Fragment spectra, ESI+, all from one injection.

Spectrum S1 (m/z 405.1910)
- 95.0855 323 = C7H11+
- 105.0698 311 = C8H9+
- 107.0856 395 = C8H11+
- 119.0855 302 = C9H11+
- 133.1011 293
- 145.1013 304 = C11H13+
- 173.0961 294 = C12H13O+
- 203.1064 351 = C13H15O2+
- 321.1345 391
- 341.1752 419 = C21H25O4+ loss of CH2O2 + H2O
- 359.1863 315
- 369.1697 328 = C22H25O5+ loss of 2 H2O
- 387.1810 691 = C22H27O6+ loss of H2O
- 405.1895 999 = precursor
-> The ion is C22H29O7+. It comes off at 431 s.

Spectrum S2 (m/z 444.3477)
- 107.0856 33 = C8H11+
- 114.0915 48 = C6H12NO+
- 126.1278 40 = C8H16N+
- 133.1011 50
- 145.1012 36 = C11H13+
- 157.1010 32 = C12H13+
- 175.1116 30 = C12H15O+
- 209.1331 31 = C16H17+
- 251.1797 108
- 269.1900 224 = C19H25O+
- 394.3107 82 = C27H40NO+ loss of CH6O2
- 412.3213 227 = C27H42NO2+ loss of CH4O
- 426.3377 112 = C28H44NO2+ loss of H2O
- 444.3479 999 = precursor
-> The ion is C28H46NO3+. Likely class: Steroids and steroid derivatives. It comes off at 432 s.

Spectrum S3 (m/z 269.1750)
- 95.0855 488 = C7H11+
- 99.0441 370 = C5H7O2+
- 101.0598 401 = C5H9O2+
- 107.0856 804 = C8H11+
- 109.1012 999 = C8H13+
- 121.1012 397
- 133.1012 362
- 145.1013 384 = C11H13+
- 173.1326 492 = C13H17+ loss of C2H8O4
- 191.1067 366 = C12H15O2+ loss of C3H10O2
- 191.1430 565 = C13H19O+ loss of C2H6O3
- 215.1433 435 = C15H19O+ loss of 3 H2O
- 233.1537 958 = C15H21O2+ loss of 2 H2O
- 251.1641 898 = C15H23O3+ loss of H2O
-> The ion is C15H25O4+. It comes off at 431 s.

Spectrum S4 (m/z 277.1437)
- 93.0700 360 = C7H9+
- 107.0855 499 = C8H11+
- 109.0649 354 = C7H9O+
- 119.0855 395 = C9H11+
- 157.1013 358 = C12H13+
- 159.1168 360 = C12H15+
- 171.1169 422 = C13H15+
- 199.1118 434 = C14H15O+ loss of C2H6O3
- 203.1064 340 = C13H15O2+ loss of C3H6O2
- 217.1222 545 = C14H17O2+ loss of C2H4O2
- 231.1379 891 = C15H19O2+ loss of CH2O2
- 259.1331 842 = C16H19O3+ loss of H2O
- 259.1693 336
- 277.1441 999 = precursor
-> The ion is C16H21O4+. It comes off at 431 s.

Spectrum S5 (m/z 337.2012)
- 97.0285 349 = C5H5O2+
- 107.0856 100 = C8H11+
- 123.0805 99
- 125.0960 113 = C8H13O+
- 133.1012 95
- 151.0754 391 = C9H11O2+
- 175.1119 113 = C12H15O+
- 189.1274 156 = C13H17O+
- 207.1380 181 = C13H19O2+
- 235.1329 989 = C14H19O3+
- 305.1748 111 = C18H25O4+ loss of CH4O
- 319.1535 97
- 319.1900 105 = C19H27O4+ loss of H2O
- 337.2006 999 = precursor
-> The ion is C19H29O5+. It comes off at 428 s.

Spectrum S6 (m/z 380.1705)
- 285.1487 131 = C18H21O3+ loss of CH5NO4
- 288.2321 151
- 299.1643 255
- 301.1441 500 = C18H21O4+ loss of CH5NO3
- 303.1592 172 = C18H23O4+ loss of CH3NO3
- 306.2430 429
- 317.1383 123 = C18H21O5+ loss of CH5NO2
- 317.1750 282
- 319.1544 466 = C18H23O5+ loss of CH3NO2
- 327.1593 247
- 345.1698 528
- 363.1438 999 = C19H23O7+ loss of NH3
- 363.1819 378
- 380.1709 738 = precursor
-> Ion C19H26NO7+, likely [M+NH4]+ of C19H22O7; structure open. It comes off at 433 s.

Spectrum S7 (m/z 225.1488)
- 85.0649 81 = C5H9O+
- 95.0856 90 = C7H11+
- 99.0441 89 = C5H7O2+
- 107.0856 133 = C8H11+
- 109.1012 999 = C8H13+
- 119.0855 75 = C9H11+
- 121.1011 170
- 147.1168 220 = C11H15+ loss of C2H6O3
- 149.0961 293 = C10H13O+ loss of C3H8O2
- 161.1325 84 = C12H17+ loss of CH2O2 + H2O
- 165.1274 135 = C11H17O+ loss of C2H4O2
- 189.1274 175 = C13H17O+ loss of 2 H2O
- 207.1379 245 = C13H19O2+ loss of H2O
- 225.1484 351 = precursor
-> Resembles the [M+H]+ spectrum of 7-methylidene-10-oxo-4-propan-2-ylundec-5-enoic acid (C=C(C=CC(CCC(=O)O)C(C)C)CCC(C)=O, m/z 253.1798); the precursor differs by -C2H4. That gives C13H20O3 ([M+H]+). Treat the relationship as a lead only. It comes off at 427 s.

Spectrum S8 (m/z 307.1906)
- 107.0855 50 = C8H11+
- 109.0648 92 = C7H9O+
- 123.0804 144
- 135.0804 53 = C9H11O+
- 151.0754 999 = C9H11O2+
- 171.1168 106 = C13H15+
- 189.1273 288 = C13H17O+
- 207.1380 436 = C13H19O2+
- 231.1380 51 = C15H19O2+ loss of C3H8O2
- 243.1744 64 = C17H23O+ loss of CH2O2 + H2O
- 249.1485 62 = C15H21O3+ loss of C3H6O
- 271.1691 64 = C18H23O2+ loss of 2 H2O
- 289.1793 173 = C18H25O3+ loss of H2O
- 307.1898 255 = precursor
-> The ion is C18H27O4+. It comes off at 431 s.

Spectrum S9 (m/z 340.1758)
- 107.0856 90 = C8H11+
- 109.1012 114 = C8H13+
- 125.0961 100 = C8H13O+
- 135.0804 102 = C9H11O+
- 137.0233 138 = C7H5O3+
- 153.0912 85 = C9H13O2+
- 175.1119 107 = C12H15O+
- 203.1066 327 = C13H15O2+
- 221.1174 356 = C13H17O3+
- 233.1537 135 = C15H21O2+
- 245.1174 173 = C15H17O3+ loss of C2H9NO3
- 263.1280 999 = C15H19O4+ loss of C2H7NO2
- 287.1642 92
- 305.1748 162
-> Ion C17H26NO6+, likely [M+NH4]+ of C17H22O6; structure open. It comes off at 430 s.

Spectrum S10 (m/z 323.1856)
- 99.0441 244 = C5H7O2+
- 107.0856 150 = C8H11+
- 109.1012 211 = C8H13+
- 119.0856 171 = C9H11+
- 123.0805 153
- 133.1012 224
- 139.0754 208 = C8H11O2+
- 147.1169 296 = C11H15+
- 151.1482 159 = C11H19+
- 161.1326 213 = C12H17+
- 189.1274 225 = C13H17O+
- 277.1801 154 = C17H25O3+ loss of CH2O2
- 305.1749 999 = C18H25O4+ loss of H2O
- 323.1835 255 = precursor
-> The ion is C18H27O5+. It comes off at 434 s.

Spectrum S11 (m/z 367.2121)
- 93.0699 607 = C7H9+
- 95.0856 917 = C7H11+
- 99.0441 566 = C5H7O2+
- 107.0855 712 = C8H11+
- 109.1012 649 = C8H13+
- 119.0854 591 = C9H11+
- 121.1012 589
- 123.0805 609
- 133.1011 563
- 145.1013 559 = C11H13+
- 239.0909 999 = C12H15O5+
- 331.1906 681 = C20H27O4+ loss of 2 H2O
- 349.2006 637 = C20H29O5+ loss of H2O
- 367.2095 689 = precursor
-> Best ion formula, uncertain: C20H31O6+. It comes off at 432 s.

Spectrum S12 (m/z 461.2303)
- 98.0601 47 = C5H8NO+
- 102.0914 92 = C5H12NO+
- 180.0808 145 = C13H10N+
- 190.0652 101 = C14H8N+
- 206.0840 87
- 207.0918 999 = C14H11N2+
- 223.0973 51 = C13H11N4+
- 235.0980 791 = C14H11N4+
- 252.1248 35
- 253.1067 32
- 360.1456 296 = C20H18N5O2+
-> Ion C25H29N6O3+, likely [M+H]+ of C25H28N6O3; structure open. Likely class: Benzene and substituted derivatives. It comes off at 430 s.

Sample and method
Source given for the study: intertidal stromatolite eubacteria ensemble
MS platform: Q Exactive
Study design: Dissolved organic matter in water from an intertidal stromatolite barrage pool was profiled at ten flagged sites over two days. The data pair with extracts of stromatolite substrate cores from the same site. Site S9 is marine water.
Material: pool water (dissolved organic matter)
Method: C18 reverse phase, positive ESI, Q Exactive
Setting: stromatolite barrage pool
Site: S6
Project: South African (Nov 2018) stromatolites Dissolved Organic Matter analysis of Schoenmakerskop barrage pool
